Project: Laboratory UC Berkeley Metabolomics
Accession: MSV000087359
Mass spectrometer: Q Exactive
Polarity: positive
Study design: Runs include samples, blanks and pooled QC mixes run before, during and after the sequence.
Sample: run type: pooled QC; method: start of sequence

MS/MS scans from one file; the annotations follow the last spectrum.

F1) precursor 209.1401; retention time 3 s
strong (>30%): 97.076 [C5H9N2+] 111.092 [C6H11N2+] 209.140 [C10H17N4O+ precursor]
medium (5-30%): 56.050 [C3H6N+] 58.066 [C3H8N+] 70.065 [C4H8N+] 83.060 [C4H7N2+] 109.076 [C6H9N2+] 123.092 [C7H11N2+] 124.087 [C6H10N3+] 125.108 [C7H13N2+] 126.103 [C6H12N3+] 137.108 [C8H13N2+] 138.103 [C7H12N3+] 139.123 [C8H15N2+] 150.103 [C8H12N3+] 151.123 [C9H15N2+] 152.118 [C8H14N3+] 164.118 [C9H14N3+] 182.129 [C9H16N3O+] 182.166 192.150
F2) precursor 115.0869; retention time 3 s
strong (>30%): 56.050 [C3H6N+] 70.065 [C4H8N+] 97.076 [C5H9N2+] 115.087 [C5H11N2O+ precursor]
medium (5-30%): 55.055 [C4H7+] 57.070 [C4H9+] 58.066 [C3H8N+] 59.061 [C2H7N2+] 60.045 [C2H6NO+] 60.081 [C3H10N+] 69.070 71.061 [C3H7N2+] 71.086 72.081 [C4H10N+] 73.076 [C3H9N2+] 74.060 [C3H8NO+] 74.097 84.081 85.076 [C4H9N2+] 88.076 [C4H10NO+] 98.060 [C5H8NO+] 98.097
F3) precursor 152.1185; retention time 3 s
strong (>30%): 152.118 [C8H14N3+ precursor]
medium (5-30%): 56.050 [C3H6N+] 83.061 [C4H7N2+] 97.076 [C5H9N2+] 109.076 [C6H9N2+] 111.092 [C6H11N2+] 124.087 [C6H10N3+] 125.108 [C7H13N2+] 136.087 [C7H10N3+]
weak (<5%): 58.066 [C3H8N+] 70.065 [C4H8N+] 71.061 [C3H7N2+] 82.065 [C5H8N+] 85.076 [C4H9N2+] 95.060 [C5H7N2+] 98.071 [C4H8N3+] 110.071 [C5H8N3+] 112.087 [C5H10N3+] 122.071 [C6H8N3+] 126.103 [C6H12N3+] 135.092 [C8H11N2+] 136.112

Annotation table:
F1 (209.1401): Level 4: C10H17N4O+.
F2 (115.0869): The ion is C5H11N2O+. Confidence 1.00.
F3 (152.1185): The ion is C8H14N3+.
